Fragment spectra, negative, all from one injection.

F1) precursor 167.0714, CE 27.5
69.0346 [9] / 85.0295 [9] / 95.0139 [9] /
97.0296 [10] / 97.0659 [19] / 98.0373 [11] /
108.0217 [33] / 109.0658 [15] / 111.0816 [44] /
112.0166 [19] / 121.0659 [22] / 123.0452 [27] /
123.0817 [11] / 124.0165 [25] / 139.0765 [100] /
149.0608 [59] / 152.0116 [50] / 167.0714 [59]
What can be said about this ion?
Ion formula C9H11O3-; adduct and structure open. (p = 1.00).
Assigned peaks: 69.0346 C4H5O-; 85.0295 C4H5O2-; 95.0139 C5H3O2-; 97.0296 C5H5O2-; 97.0659 C6H9O-; 108.0217 C6H4O2-•; 109.0658 C7H9O-; 111.0816 C7H11O-; 112.0166 C5H4O3-•; 121.0659 C8H9O-; 123.0452 C7H7O2-; 123.0817 C8H11O-; 124.0165 C6H4O3-•; 139.0765 C8H11O2-; 149.0608 C9H9O2-; 167.0714 C9H11O3- (precursor)

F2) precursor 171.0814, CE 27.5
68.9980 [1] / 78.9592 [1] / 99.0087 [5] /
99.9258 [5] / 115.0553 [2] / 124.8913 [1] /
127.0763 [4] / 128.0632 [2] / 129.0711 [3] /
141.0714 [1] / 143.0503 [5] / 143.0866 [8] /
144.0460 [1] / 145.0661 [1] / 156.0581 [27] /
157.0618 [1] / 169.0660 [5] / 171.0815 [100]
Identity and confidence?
C12H11O-; most likely C12H12O as [M-H]-. No structure assigned. (p = 0.97).
Assigned peaks: 115.0553 C9H7-; 129.0711 C10H9-; 141.0714 C11H9-; 143.0503 C10H7O-; 143.0866 C11H11-; 156.0581 C11H8O-•; 171.0815 C12H11O- (precursor)

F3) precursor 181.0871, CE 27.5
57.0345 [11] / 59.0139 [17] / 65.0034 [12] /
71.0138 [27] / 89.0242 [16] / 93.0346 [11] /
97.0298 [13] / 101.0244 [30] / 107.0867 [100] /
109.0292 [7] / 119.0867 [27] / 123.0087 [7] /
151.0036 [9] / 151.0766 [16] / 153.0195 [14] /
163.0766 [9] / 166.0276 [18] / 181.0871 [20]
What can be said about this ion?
Ion formula C10H13O3-; adduct and structure open. (p = 1.00).
Assigned peaks: 57.0345 C3H5O-; 59.0139 C2H3O2-; 65.0034 C4HO-; 71.0138 C3H3O2-; 89.0242 C3H5O3-; 93.0346 C6H5O-; 97.0298 C5H5O2-; 101.0244 C4H5O3-; 107.0867 C8H11-; 109.0292 C6H5O2-; 119.0867 C9H11-; 151.0766 C9H11O2-; 163.0766 C10H11O2-; 181.0871 C10H13O3- (precursor)

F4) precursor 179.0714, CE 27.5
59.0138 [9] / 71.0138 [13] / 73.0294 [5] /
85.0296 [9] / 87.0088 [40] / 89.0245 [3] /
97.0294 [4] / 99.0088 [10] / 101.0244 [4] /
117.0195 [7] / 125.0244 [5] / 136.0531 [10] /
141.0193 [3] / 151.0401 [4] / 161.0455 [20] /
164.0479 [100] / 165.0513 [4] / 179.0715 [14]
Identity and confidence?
Ion formula C10H11O3-; adduct and structure open. (p = 1.00).
Assigned peaks: 59.0138 C2H3O2-; 71.0138 C3H3O2-; 73.0294 C3H5O2-; 85.0296 C4H5O2-; 87.0088 C3H3O3-; 99.0088 C4H3O3-; 101.0244 C4H5O3-; 125.0244 C6H5O3-; 136.0531 C8H8O2-•; 164.0479 C9H8O3-•; 179.0715 C10H11O3- (precursor)

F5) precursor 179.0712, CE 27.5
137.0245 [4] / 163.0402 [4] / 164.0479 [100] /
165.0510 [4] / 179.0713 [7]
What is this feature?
Ion formula C10H11O3-; adduct and structure open. Likely class: Phenols. (p = 1.00).
Assigned peaks: 163.0402 C9H7O3-; 164.0479 C9H8O3-•; 179.0713 C10H11O3- (precursor)

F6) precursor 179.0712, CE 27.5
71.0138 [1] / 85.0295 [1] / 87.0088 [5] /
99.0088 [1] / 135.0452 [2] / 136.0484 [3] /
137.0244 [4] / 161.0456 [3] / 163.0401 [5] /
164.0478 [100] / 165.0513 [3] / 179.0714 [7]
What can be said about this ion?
Ion formula C10H11O3-; adduct and structure open. Likely class: Phenols. (p = 1.00).
Assigned peaks: 87.0088 C3H3O3-; 163.0401 C9H7O3-; 164.0478 C9H8O3-•; 179.0714 C10H11O3- (precursor)

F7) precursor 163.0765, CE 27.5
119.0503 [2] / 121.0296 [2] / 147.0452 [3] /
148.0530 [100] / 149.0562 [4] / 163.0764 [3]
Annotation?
Ion formula C10H11O2-; adduct and structure open. Likely class: Phenols. (p = 1.00).
Assigned peaks: 148.0530 C9H8O2-•; 163.0764 C10H11O2- (precursor)

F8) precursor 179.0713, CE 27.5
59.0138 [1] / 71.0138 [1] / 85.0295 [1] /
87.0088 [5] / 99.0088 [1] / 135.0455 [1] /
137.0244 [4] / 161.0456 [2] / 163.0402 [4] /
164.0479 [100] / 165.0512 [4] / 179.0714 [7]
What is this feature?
Ion formula C10H11O3-; adduct and structure open. Likely class: Phenols. (p = 1.00).
Assigned peaks: 87.0088 C3H3O3-; 163.0402 C9H7O3-; 164.0479 C9H8O3-•; 179.0714 C10H11O3- (precursor)

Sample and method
Study organism: Helianthus annuus
Acquired on: Q Exactive
Title: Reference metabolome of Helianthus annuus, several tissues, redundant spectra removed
